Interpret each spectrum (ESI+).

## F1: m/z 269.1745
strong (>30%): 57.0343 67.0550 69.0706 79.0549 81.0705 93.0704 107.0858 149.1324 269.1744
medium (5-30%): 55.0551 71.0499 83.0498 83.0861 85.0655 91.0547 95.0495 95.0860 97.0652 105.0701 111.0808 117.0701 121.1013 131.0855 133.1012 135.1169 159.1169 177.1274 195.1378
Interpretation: Composition C15H25O4+; not identified further. Collision energy 27.5.
Assigned peaks: m/z 55.0551 C4H7+; m/z 57.0343 C3H5O+; m/z 67.0550 C5H7+; m/z 69.0706 C5H9+; m/z 71.0499 C4H7O+; m/z 79.0549 C6H7+; m/z 81.0705 C6H9+; m/z 83.0498 C5H7O+; m/z 83.0861 C6H11+; m/z 85.0655 C5H9O+; m/z 91.0547 C7H7+; m/z 93.0704 C7H9+; m/z 95.0495 C6H7O+; m/z 95.0860 C7H11+; m/z 97.0652 C6H9O+; m/z 105.0701 C8H9+; m/z 107.0858 C8H11+; m/z 111.0808 C7H11O+; m/z 117.0701 C9H9+; m/z 121.1013 C9H13+; m/z 131.0855 C10H11+; m/z 133.1012 C10H13+; m/z 135.1169 C10H15+; m/z 149.1324 C11H17+; m/z 159.1169 C12H15+; m/z 177.1274 C12H17O+ loss of C3H8O3; m/z 195.1378 C12H19O2+ loss of C3H6O2; m/z 269.1744 C15H25O4+ precursor

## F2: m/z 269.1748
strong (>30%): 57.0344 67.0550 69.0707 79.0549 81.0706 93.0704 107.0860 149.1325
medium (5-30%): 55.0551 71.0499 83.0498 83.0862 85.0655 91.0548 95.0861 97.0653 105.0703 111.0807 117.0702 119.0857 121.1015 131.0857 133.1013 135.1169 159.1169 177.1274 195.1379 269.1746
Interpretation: Composition C15H25O4+; not identified further. Collision energy 27.5.
Assigned peaks: m/z 55.0551 C4H7+; m/z 57.0344 C3H5O+; m/z 67.0550 C5H7+; m/z 69.0707 C5H9+; m/z 71.0499 C4H7O+; m/z 79.0549 C6H7+; m/z 81.0706 C6H9+; m/z 83.0498 C5H7O+; m/z 83.0862 C6H11+; m/z 85.0655 C5H9O+; m/z 91.0548 C7H7+; m/z 93.0704 C7H9+; m/z 95.0861 C7H11+; m/z 97.0653 C6H9O+; m/z 105.0703 C8H9+; m/z 107.0860 C8H11+; m/z 111.0807 C7H11O+; m/z 117.0702 C9H9+; m/z 119.0857 C9H11+; m/z 121.1015 C9H13+; m/z 131.0857 C10H11+; m/z 133.1013 C10H13+; m/z 135.1169 C10H15+; m/z 149.1325 C11H17+; m/z 159.1169 C12H15+; m/z 177.1274 C12H17O+ loss of C3H8O3; m/z 195.1379 C12H19O2+ loss of C3H6O2; m/z 269.1746 C15H25O4+ precursor

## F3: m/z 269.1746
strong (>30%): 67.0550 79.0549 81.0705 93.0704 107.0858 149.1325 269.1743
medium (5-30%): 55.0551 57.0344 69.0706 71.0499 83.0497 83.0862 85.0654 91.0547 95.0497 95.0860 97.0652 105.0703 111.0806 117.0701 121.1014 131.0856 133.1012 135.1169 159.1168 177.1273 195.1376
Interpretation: Composition C15H25O4+; not identified further. Collision energy 27.5.
Assigned peaks: m/z 55.0551 C4H7+; m/z 57.0344 C3H5O+; m/z 67.0550 C5H7+; m/z 69.0706 C5H9+; m/z 71.0499 C4H7O+; m/z 79.0549 C6H7+; m/z 81.0705 C6H9+; m/z 83.0497 C5H7O+; m/z 83.0862 C6H11+; m/z 85.0654 C5H9O+; m/z 91.0547 C7H7+; m/z 93.0704 C7H9+; m/z 95.0497 C6H7O+; m/z 95.0860 C7H11+; m/z 97.0652 C6H9O+; m/z 105.0703 C8H9+; m/z 107.0858 C8H11+; m/z 111.0806 C7H11O+; m/z 117.0701 C9H9+; m/z 121.1014 C9H13+; m/z 131.0856 C10H11+; m/z 133.1012 C10H13+; m/z 135.1169 C10H15+; m/z 149.1325 C11H17+; m/z 159.1168 C12H15+; m/z 177.1273 C12H17O+ loss of C3H8O3; m/z 195.1376 C12H19O2+ loss of C3H6O2; m/z 269.1743 C15H25O4+ precursor

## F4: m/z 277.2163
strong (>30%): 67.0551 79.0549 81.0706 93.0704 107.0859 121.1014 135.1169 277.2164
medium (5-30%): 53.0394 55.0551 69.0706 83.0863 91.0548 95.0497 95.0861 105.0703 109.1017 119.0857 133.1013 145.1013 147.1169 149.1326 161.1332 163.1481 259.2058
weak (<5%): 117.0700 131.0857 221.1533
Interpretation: Composition C18H29O2+; not identified further. Collision energy 27.5.
Assigned peaks: m/z 53.0394 C4H5+; m/z 55.0551 C4H7+; m/z 67.0551 C5H7+; m/z 69.0706 C5H9+; m/z 79.0549 C6H7+; m/z 81.0706 C6H9+; m/z 83.0863 C6H11+; m/z 91.0548 C7H7+; m/z 93.0704 C7H9+; m/z 95.0497 C6H7O+; m/z 95.0861 C7H11+; m/z 105.0703 C8H9+; m/z 107.0859 C8H11+; m/z 109.1017 C8H13+; m/z 117.0700 C9H9+; m/z 119.0857 C9H11+; m/z 121.1014 C9H13+; m/z 131.0857 C10H11+; m/z 133.1013 C10H13+; m/z 135.1169 C10H15+; m/z 145.1013 C11H13+; m/z 147.1169 C11H15+; m/z 149.1326 C11H17+; m/z 161.1332 C12H17+; m/z 163.1481 C12H19+; m/z 221.1533 C14H21O2+ loss of C4H8; m/z 259.2058 C18H27O+ loss of H2O; m/z 277.2164 C18H29O2+ precursor

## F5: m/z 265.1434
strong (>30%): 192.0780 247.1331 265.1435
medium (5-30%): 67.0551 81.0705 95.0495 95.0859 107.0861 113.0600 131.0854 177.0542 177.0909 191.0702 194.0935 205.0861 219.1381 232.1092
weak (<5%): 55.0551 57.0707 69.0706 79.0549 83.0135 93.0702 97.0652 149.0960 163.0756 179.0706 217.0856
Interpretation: Composition C15H21O4+; not identified further. Collision energy 27.5.
Assigned peaks: m/z 55.0551 C4H7+; m/z 57.0707 C4H9+; m/z 67.0551 C5H7+; m/z 69.0706 C5H9+; m/z 79.0549 C6H7+; m/z 81.0705 C6H9+; m/z 83.0135 C4H3O2+; m/z 93.0702 C7H9+; m/z 95.0495 C6H7O+; m/z 95.0859 C7H11+; m/z 97.0652 C6H9O+; m/z 107.0861 C8H11+; m/z 113.0600 C6H9O2+; m/z 131.0854 C10H11+; m/z 149.0960 C10H13O+; m/z 163.0756 C10H11O2+; m/z 177.0542 C10H9O3+ loss of C5H12O; m/z 177.0909 C11H13O2+ loss of C4H8O2; m/z 179.0706 C10H11O3+ loss of C5H10O; m/z 191.0702 C11H11O3+ loss of C4H10O; m/z 192.0780 C11H12O3+•; m/z 205.0861 C12H13O3+ loss of C3H8O; m/z 217.0856 C13H13O3+ loss of C2H8O; m/z 219.1381 C14H19O2+ loss of CH2O2; m/z 232.1092 C14H16O3+•; m/z 247.1331 C15H19O3+ loss of H2O; m/z 265.1435 C15H21O4+ precursor

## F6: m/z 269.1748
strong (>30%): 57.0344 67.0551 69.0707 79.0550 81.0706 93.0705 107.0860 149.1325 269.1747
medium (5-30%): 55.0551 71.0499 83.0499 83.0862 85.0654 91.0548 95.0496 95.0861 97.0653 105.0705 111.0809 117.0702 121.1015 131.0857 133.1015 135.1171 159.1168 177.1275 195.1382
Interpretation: Composition C15H25O4+; not identified further. Collision energy 27.5.
Assigned peaks: m/z 55.0551 C4H7+; m/z 57.0344 C3H5O+; m/z 67.0551 C5H7+; m/z 69.0707 C5H9+; m/z 71.0499 C4H7O+; m/z 79.0550 C6H7+; m/z 81.0706 C6H9+; m/z 83.0499 C5H7O+; m/z 83.0862 C6H11+; m/z 85.0654 C5H9O+; m/z 91.0548 C7H7+; m/z 93.0705 C7H9+; m/z 95.0496 C6H7O+; m/z 95.0861 C7H11+; m/z 97.0653 C6H9O+; m/z 105.0705 C8H9+; m/z 107.0860 C8H11+; m/z 111.0809 C7H11O+; m/z 117.0702 C9H9+; m/z 121.1015 C9H13+; m/z 131.0857 C10H11+; m/z 133.1015 C10H13+; m/z 135.1171 C10H15+; m/z 149.1325 C11H17+; m/z 159.1168 C12H15+; m/z 177.1275 C12H17O+ loss of C3H8O3; m/z 195.1382 C12H19O2+ loss of C3H6O2; m/z 269.1747 C15H25O4+ precursor

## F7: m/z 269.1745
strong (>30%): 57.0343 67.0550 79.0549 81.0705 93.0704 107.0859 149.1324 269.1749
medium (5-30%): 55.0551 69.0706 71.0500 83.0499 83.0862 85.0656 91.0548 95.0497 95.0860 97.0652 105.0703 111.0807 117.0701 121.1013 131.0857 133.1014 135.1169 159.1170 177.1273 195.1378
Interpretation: Composition C15H25O4+; not identified further. Collision energy 27.5.
Assigned peaks: m/z 55.0551 C4H7+; m/z 57.0343 C3H5O+; m/z 67.0550 C5H7+; m/z 69.0706 C5H9+; m/z 71.0500 C4H7O+; m/z 79.0549 C6H7+; m/z 81.0705 C6H9+; m/z 83.0499 C5H7O+; m/z 83.0862 C6H11+; m/z 85.0656 C5H9O+; m/z 91.0548 C7H7+; m/z 93.0704 C7H9+; m/z 95.0497 C6H7O+; m/z 95.0860 C7H11+; m/z 97.0652 C6H9O+; m/z 105.0703 C8H9+; m/z 107.0859 C8H11+; m/z 111.0807 C7H11O+; m/z 117.0701 C9H9+; m/z 121.1013 C9H13+; m/z 131.0857 C10H11+; m/z 133.1014 C10H13+; m/z 135.1169 C10H15+; m/z 149.1324 C11H17+; m/z 159.1170 C12H15+; m/z 177.1273 C12H17O+ loss of C3H8O3; m/z 195.1378 C12H19O2+ loss of C3H6O2; m/z 269.1749 C15H25O4+ precursor

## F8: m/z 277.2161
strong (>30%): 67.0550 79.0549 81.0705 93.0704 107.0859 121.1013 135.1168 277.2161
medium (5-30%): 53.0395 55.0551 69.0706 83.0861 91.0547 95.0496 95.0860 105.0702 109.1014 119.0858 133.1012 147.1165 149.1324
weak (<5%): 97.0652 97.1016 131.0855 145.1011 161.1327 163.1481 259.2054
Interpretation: Composition C18H29O2+; not identified further. Collision energy 27.5.
Assigned peaks: m/z 53.0395 C4H5+; m/z 55.0551 C4H7+; m/z 67.0550 C5H7+; m/z 69.0706 C5H9+; m/z 79.0549 C6H7+; m/z 81.0705 C6H9+; m/z 83.0861 C6H11+; m/z 91.0547 C7H7+; m/z 93.0704 C7H9+; m/z 95.0496 C6H7O+; m/z 95.0860 C7H11+; m/z 97.0652 C6H9O+; m/z 97.1016 C7H13+; m/z 105.0702 C8H9+; m/z 107.0859 C8H11+; m/z 109.1014 C8H13+; m/z 119.0858 C9H11+; m/z 121.1013 C9H13+; m/z 131.0855 C10H11+; m/z 133.1012 C10H13+; m/z 135.1168 C10H15+; m/z 147.1165 C11H15+; m/z 149.1324 C11H17+; m/z 161.1327 C12H17+; m/z 277.2161 C18H29O2+ precursor

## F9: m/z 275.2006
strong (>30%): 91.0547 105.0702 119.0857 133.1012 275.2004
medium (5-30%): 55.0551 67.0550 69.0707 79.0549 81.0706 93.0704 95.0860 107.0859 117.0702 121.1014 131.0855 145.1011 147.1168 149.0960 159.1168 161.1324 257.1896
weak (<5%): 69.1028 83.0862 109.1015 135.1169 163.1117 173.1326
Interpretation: Composition C18H27O2+; not identified further. Collision energy 27.5.
Assigned peaks: m/z 55.0551 C4H7+; m/z 67.0550 C5H7+; m/z 69.0707 C5H9+; m/z 79.0549 C6H7+; m/z 81.0706 C6H9+; m/z 83.0862 C6H11+; m/z 91.0547 C7H7+; m/z 93.0704 C7H9+; m/z 95.0860 C7H11+; m/z 105.0702 C8H9+; m/z 107.0859 C8H11+; m/z 109.1015 C8H13+; m/z 117.0702 C9H9+; m/z 119.0857 C9H11+; m/z 121.1014 C9H13+; m/z 131.0855 C10H11+; m/z 133.1012 C10H13+; m/z 135.1169 C10H15+; m/z 145.1011 C11H13+; m/z 147.1168 C11H15+; m/z 149.0960 C10H13O+; m/z 159.1168 C12H15+; m/z 161.1324 C12H17+; m/z 163.1117 C11H15O+; m/z 173.1326 C13H17+; m/z 257.1896 C18H25O+ loss of H2O; m/z 275.2004 C18H27O2+ precursor

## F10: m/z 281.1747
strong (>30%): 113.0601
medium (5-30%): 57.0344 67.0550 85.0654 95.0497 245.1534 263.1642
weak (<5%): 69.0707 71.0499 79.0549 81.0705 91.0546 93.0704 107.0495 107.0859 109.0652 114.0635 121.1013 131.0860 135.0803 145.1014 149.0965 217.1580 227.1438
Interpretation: Composition C16H25O4+; not identified further. Collision energy 27.5.
Assigned peaks: m/z 57.0344 C3H5O+; m/z 67.0550 C5H7+; m/z 85.0654 C5H9O+; m/z 95.0497 C6H7O+; m/z 113.0601 C6H9O2+; m/z 245.1534 C16H21O2+ loss of 2 H2O; m/z 263.1642 C16H23O3+ loss of H2O

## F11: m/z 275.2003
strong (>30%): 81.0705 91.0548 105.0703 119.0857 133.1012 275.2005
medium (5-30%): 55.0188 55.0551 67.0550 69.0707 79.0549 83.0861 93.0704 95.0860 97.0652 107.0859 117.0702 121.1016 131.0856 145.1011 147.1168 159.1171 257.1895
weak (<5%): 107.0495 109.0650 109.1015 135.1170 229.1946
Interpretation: Composition C18H27O2+; not identified further. Collision energy 27.5.
Assigned peaks: m/z 55.0188 C3H3O+; m/z 55.0551 C4H7+; m/z 67.0550 C5H7+; m/z 69.0707 C5H9+; m/z 79.0549 C6H7+; m/z 81.0705 C6H9+; m/z 83.0861 C6H11+; m/z 91.0548 C7H7+; m/z 93.0704 C7H9+; m/z 95.0860 C7H11+; m/z 97.0652 C6H9O+; m/z 105.0703 C8H9+; m/z 107.0859 C8H11+; m/z 109.1015 C8H13+; m/z 117.0702 C9H9+; m/z 119.0857 C9H11+; m/z 121.1016 C9H13+; m/z 131.0856 C10H11+; m/z 133.1012 C10H13+; m/z 145.1011 C11H13+; m/z 147.1168 C11H15+; m/z 159.1171 C12H15+; m/z 229.1946 C17H25+ loss of CH2O2; m/z 257.1895 C18H25O+ loss of H2O; m/z 275.2005 C18H27O2+ precursor

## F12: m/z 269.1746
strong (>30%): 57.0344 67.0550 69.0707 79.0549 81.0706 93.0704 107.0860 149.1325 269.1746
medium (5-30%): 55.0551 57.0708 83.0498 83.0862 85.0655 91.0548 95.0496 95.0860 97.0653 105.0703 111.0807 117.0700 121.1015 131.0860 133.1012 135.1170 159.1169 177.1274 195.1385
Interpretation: Composition C15H25O4+; not identified further. Collision energy 27.5.
Assigned peaks: m/z 55.0551 C4H7+; m/z 57.0344 C3H5O+; m/z 57.0708 C4H9+; m/z 67.0550 C5H7+; m/z 69.0707 C5H9+; m/z 79.0549 C6H7+; m/z 81.0706 C6H9+; m/z 83.0498 C5H7O+; m/z 83.0862 C6H11+; m/z 85.0655 C5H9O+; m/z 91.0548 C7H7+; m/z 93.0704 C7H9+; m/z 95.0496 C6H7O+; m/z 95.0860 C7H11+; m/z 97.0653 C6H9O+; m/z 105.0703 C8H9+; m/z 107.0860 C8H11+; m/z 111.0807 C7H11O+; m/z 117.0700 C9H9+; m/z 121.1015 C9H13+; m/z 131.0860 C10H11+; m/z 133.1012 C10H13+; m/z 135.1170 C10H15+; m/z 149.1325 C11H17+; m/z 159.1169 C12H15+; m/z 177.1274 C12H17O+ loss of C3H8O3; m/z 195.1385 C12H19O2+ loss of C3H6O2; m/z 269.1746 C15H25O4+ precursor

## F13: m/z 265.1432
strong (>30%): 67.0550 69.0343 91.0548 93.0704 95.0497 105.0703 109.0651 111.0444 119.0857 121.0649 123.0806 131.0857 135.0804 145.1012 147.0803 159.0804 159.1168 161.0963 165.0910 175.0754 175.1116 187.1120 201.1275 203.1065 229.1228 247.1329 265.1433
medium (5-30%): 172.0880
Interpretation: Composition C15H21O4+; not identified further. Collision energy 27.5.
Assigned peaks: m/z 67.0550 C5H7+; m/z 69.0343 C4H5O+; m/z 91.0548 C7H7+; m/z 93.0704 C7H9+; m/z 95.0497 C6H7O+; m/z 105.0703 C8H9+; m/z 109.0651 C7H9O+; m/z 111.0444 C6H7O2+; m/z 119.0857 C9H11+; m/z 121.0649 C8H9O+; m/z 123.0806 C8H11O+; m/z 131.0857 C10H11+; m/z 135.0804 C9H11O+; m/z 145.1012 C11H13+; m/z 147.0803 C10H11O+; m/z 159.0804 C11H11O+; m/z 159.1168 C12H15+; m/z 161.0963 C11H13O+; m/z 165.0910 C10H13O2+; m/z 172.0880 C12H12O+•; m/z 175.0754 C11H11O2+ loss of C4H10O2; m/z 175.1116 C12H15O+ loss of C3H6O3; m/z 187.1120 C13H15O+ loss of C2H6O3; m/z 201.1275 C14H17O+ loss of CH2O2 + H2O; m/z 203.1065 C13H15O2+ loss of C2H6O2; m/z 229.1228 C15H17O2+ loss of 2 H2O; m/z 247.1329 C15H19O3+ loss of H2O; m/z 265.1433 C15H21O4+ precursor

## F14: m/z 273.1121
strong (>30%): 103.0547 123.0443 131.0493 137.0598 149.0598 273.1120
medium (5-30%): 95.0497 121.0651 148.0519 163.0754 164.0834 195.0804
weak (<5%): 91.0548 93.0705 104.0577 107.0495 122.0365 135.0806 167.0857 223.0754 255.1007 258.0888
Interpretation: Composition C16H17O4+; not identified further. Collision energy 27.5.
Assigned peaks: m/z 91.0548 C7H7+; m/z 93.0705 C7H9+; m/z 95.0497 C6H7O+; m/z 103.0547 C8H7+; m/z 107.0495 C7H7O+; m/z 121.0651 C8H9O+; m/z 123.0443 C7H7O2+; m/z 131.0493 C9H7O+; m/z 137.0598 C8H9O2+; m/z 148.0519 C9H8O2+•; m/z 149.0598 C9H9O2+; m/z 163.0754 C10H11O2+; m/z 195.0804 C14H11O+ loss of C2H6O3; m/z 273.1120 C16H17O4+ precursor

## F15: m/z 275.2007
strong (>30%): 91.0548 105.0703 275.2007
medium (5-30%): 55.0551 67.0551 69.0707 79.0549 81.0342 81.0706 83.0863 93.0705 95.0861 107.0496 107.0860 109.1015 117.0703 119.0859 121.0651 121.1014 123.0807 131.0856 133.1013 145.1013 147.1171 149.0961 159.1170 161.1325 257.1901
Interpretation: Composition C18H27O2+; not identified further. Collision energy 27.5.
Assigned peaks: m/z 55.0551 C4H7+; m/z 67.0551 C5H7+; m/z 69.0707 C5H9+; m/z 79.0549 C6H7+; m/z 81.0342 C5H5O+; m/z 81.0706 C6H9+; m/z 83.0863 C6H11+; m/z 91.0548 C7H7+; m/z 93.0705 C7H9+; m/z 95.0861 C7H11+; m/z 105.0703 C8H9+; m/z 107.0496 C7H7O+; m/z 107.0860 C8H11+; m/z 109.1015 C8H13+; m/z 117.0703 C9H9+; m/z 119.0859 C9H11+; m/z 121.0651 C8H9O+; m/z 121.1014 C9H13+; m/z 123.0807 C8H11O+; m/z 131.0856 C10H11+; m/z 133.1013 C10H13+; m/z 145.1013 C11H13+; m/z 147.1171 C11H15+; m/z 149.0961 C10H13O+; m/z 159.1170 C12H15+; m/z 161.1325 C12H17+; m/z 257.1901 C18H25O+ loss of H2O; m/z 275.2007 C18H27O2+ precursor

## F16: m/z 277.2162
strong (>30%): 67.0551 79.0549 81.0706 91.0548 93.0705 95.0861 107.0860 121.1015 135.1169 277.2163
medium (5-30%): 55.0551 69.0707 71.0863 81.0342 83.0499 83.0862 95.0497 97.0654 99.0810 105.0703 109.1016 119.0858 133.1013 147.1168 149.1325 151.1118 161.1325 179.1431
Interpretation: Composition C18H29O2+; not identified further. Collision energy 27.5.
Assigned peaks: m/z 55.0551 C4H7+; m/z 67.0551 C5H7+; m/z 69.0707 C5H9+; m/z 71.0863 C5H11+; m/z 79.0549 C6H7+; m/z 81.0342 C5H5O+; m/z 81.0706 C6H9+; m/z 83.0499 C5H7O+; m/z 83.0862 C6H11+; m/z 91.0548 C7H7+; m/z 93.0705 C7H9+; m/z 95.0497 C6H7O+; m/z 95.0861 C7H11+; m/z 97.0654 C6H9O+; m/z 99.0810 C6H11O+; m/z 105.0703 C8H9+; m/z 107.0860 C8H11+; m/z 109.1016 C8H13+; m/z 119.0858 C9H11+; m/z 121.1015 C9H13+; m/z 133.1013 C10H13+; m/z 135.1169 C10H15+; m/z 147.1168 C11H15+; m/z 149.1325 C11H17+; m/z 151.1118 C10H15O+; m/z 161.1325 C12H17+; m/z 179.1431 C12H19O+ loss of C6H10O; m/z 277.2163 C18H29O2+ precursor

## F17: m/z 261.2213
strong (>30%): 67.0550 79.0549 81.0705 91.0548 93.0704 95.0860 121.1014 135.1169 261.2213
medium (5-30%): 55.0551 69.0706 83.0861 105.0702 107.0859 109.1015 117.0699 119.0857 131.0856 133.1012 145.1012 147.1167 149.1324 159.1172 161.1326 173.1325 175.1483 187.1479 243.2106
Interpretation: Composition C18H29O+; not identified further. Collision energy 27.5.
Assigned peaks: m/z 55.0551 C4H7+; m/z 67.0550 C5H7+; m/z 69.0706 C5H9+; m/z 79.0549 C6H7+; m/z 81.0705 C6H9+; m/z 83.0861 C6H11+; m/z 91.0548 C7H7+; m/z 93.0704 C7H9+; m/z 95.0860 C7H11+; m/z 105.0702 C8H9+; m/z 107.0859 C8H11+; m/z 109.1015 C8H13+; m/z 117.0699 C9H9+; m/z 119.0857 C9H11+; m/z 121.1014 C9H13+; m/z 131.0856 C10H11+; m/z 133.1012 C10H13+; m/z 135.1169 C10H15+; m/z 145.1012 C11H13+; m/z 147.1167 C11H15+; m/z 149.1324 C11H17+; m/z 159.1172 C12H15+; m/z 161.1326 C12H17+; m/z 173.1325 C13H17+ loss of C5H12O; m/z 175.1483 C13H19+ loss of C5H10O; m/z 187.1479 C14H19+ loss of C4H10O; m/z 243.2106 C18H27+ loss of H2O; m/z 261.2213 C18H29O+ precursor

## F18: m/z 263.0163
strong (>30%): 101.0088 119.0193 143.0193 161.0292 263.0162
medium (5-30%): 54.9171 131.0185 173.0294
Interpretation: Unknown. Collision energy 27.5.

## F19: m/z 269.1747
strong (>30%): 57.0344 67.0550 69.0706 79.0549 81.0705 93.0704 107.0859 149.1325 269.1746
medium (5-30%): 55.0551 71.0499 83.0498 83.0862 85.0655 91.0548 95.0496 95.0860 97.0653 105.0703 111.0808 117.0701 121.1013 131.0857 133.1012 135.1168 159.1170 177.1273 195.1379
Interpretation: Composition C15H25O4+; not identified further. Collision energy 27.5.
Assigned peaks: m/z 55.0551 C4H7+; m/z 57.0344 C3H5O+; m/z 67.0550 C5H7+; m/z 69.0706 C5H9+; m/z 71.0499 C4H7O+; m/z 79.0549 C6H7+; m/z 81.0705 C6H9+; m/z 83.0498 C5H7O+; m/z 83.0862 C6H11+; m/z 85.0655 C5H9O+; m/z 91.0548 C7H7+; m/z 93.0704 C7H9+; m/z 95.0496 C6H7O+; m/z 95.0860 C7H11+; m/z 97.0653 C6H9O+; m/z 105.0703 C8H9+; m/z 107.0859 C8H11+; m/z 111.0808 C7H11O+; m/z 117.0701 C9H9+; m/z 121.1013 C9H13+; m/z 131.0857 C10H11+; m/z 133.1012 C10H13+; m/z 135.1168 C10H15+; m/z 149.1325 C11H17+; m/z 159.1170 C12H15+; m/z 177.1273 C12H17O+ loss of C3H8O3; m/z 195.1379 C12H19O2+ loss of C3H6O2; m/z 269.1746 C15H25O4+ precursor

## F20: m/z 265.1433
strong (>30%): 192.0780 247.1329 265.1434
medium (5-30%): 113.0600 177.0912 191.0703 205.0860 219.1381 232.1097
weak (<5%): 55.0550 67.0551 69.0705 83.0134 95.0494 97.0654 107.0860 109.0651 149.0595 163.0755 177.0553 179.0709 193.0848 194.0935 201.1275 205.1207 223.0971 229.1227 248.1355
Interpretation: Composition C15H21O4+; not identified further. Collision energy 27.5.
Assigned peaks: m/z 67.0551 C5H7+; m/z 97.0654 C6H9O+; m/z 107.0860 C8H11+; m/z 113.0600 C6H9O2+; m/z 163.0755 C10H11O2+; m/z 177.0553 C10H9O3+ loss of C5H12O; m/z 177.0912 C11H13O2+ loss of C4H8O2; m/z 191.0703 C11H11O3+ loss of C4H10O; m/z 192.0780 C11H12O3+•; m/z 205.0860 C12H13O3+ loss of C3H8O; m/z 219.1381 C14H19O2+ loss of CH2O2; m/z 229.1227 C15H17O2+ loss of 2 H2O; m/z 247.1329 C15H19O3+ loss of H2O; m/z 265.1434 C15H21O4+ precursor

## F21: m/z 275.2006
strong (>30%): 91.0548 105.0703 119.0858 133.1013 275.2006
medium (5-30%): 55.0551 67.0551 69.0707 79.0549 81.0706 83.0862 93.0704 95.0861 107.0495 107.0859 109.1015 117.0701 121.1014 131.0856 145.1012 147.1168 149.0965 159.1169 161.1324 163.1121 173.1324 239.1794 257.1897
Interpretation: Composition C18H27O2+; not identified further. Likely class: Fatty Acyls. Collision energy 27.5.
Assigned peaks: m/z 55.0551 C4H7+; m/z 67.0551 C5H7+; m/z 69.0707 C5H9+; m/z 79.0549 C6H7+; m/z 81.0706 C6H9+; m/z 83.0862 C6H11+; m/z 91.0548 C7H7+; m/z 93.0704 C7H9+; m/z 95.0861 C7H11+; m/z 105.0703 C8H9+; m/z 107.0495 C7H7O+; m/z 107.0859 C8H11+; m/z 109.1015 C8H13+; m/z 117.0701 C9H9+; m/z 119.0858 C9H11+; m/z 121.1014 C9H13+; m/z 131.0856 C10H11+; m/z 133.1013 C10H13+; m/z 145.1012 C11H13+; m/z 147.1168 C11H15+; m/z 149.0965 C10H13O+; m/z 159.1169 C12H15+; m/z 161.1324 C12H17+; m/z 163.1121 C11H15O+; m/z 173.1324 C13H17+; m/z 239.1794 C18H23+ loss of 2 H2O; m/z 257.1897 C18H25O+ loss of H2O; m/z 275.2006 C18H27O2+ precursor

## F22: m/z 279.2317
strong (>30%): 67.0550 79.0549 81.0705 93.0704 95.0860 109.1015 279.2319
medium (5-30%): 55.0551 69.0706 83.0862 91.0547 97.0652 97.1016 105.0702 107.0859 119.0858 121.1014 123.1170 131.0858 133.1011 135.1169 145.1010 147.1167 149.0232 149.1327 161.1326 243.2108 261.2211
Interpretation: Composition C18H31O2+; not identified further. Collision energy 27.5.
Assigned peaks: m/z 55.0551 C4H7+; m/z 67.0550 C5H7+; m/z 69.0706 C5H9+; m/z 79.0549 C6H7+; m/z 81.0705 C6H9+; m/z 83.0862 C6H11+; m/z 91.0547 C7H7+; m/z 93.0704 C7H9+; m/z 95.0860 C7H11+; m/z 97.0652 C6H9O+; m/z 97.1016 C7H13+; m/z 105.0702 C8H9+; m/z 107.0859 C8H11+; m/z 109.1015 C8H13+; m/z 119.0858 C9H11+; m/z 121.1014 C9H13+; m/z 123.1170 C9H15+; m/z 131.0858 C10H11+; m/z 133.1011 C10H13+; m/z 135.1169 C10H15+; m/z 145.1010 C11H13+; m/z 147.1167 C11H15+; m/z 149.1327 C11H17+; m/z 161.1326 C12H17+; m/z 243.2108 C18H27+ loss of 2 H2O; m/z 261.2211 C18H29O+ loss of H2O; m/z 279.2319 C18H31O2+ precursor

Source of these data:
Species named by the depositors: Callistemon rigidus
Mass spectrometer: Q Exactive
Dataset: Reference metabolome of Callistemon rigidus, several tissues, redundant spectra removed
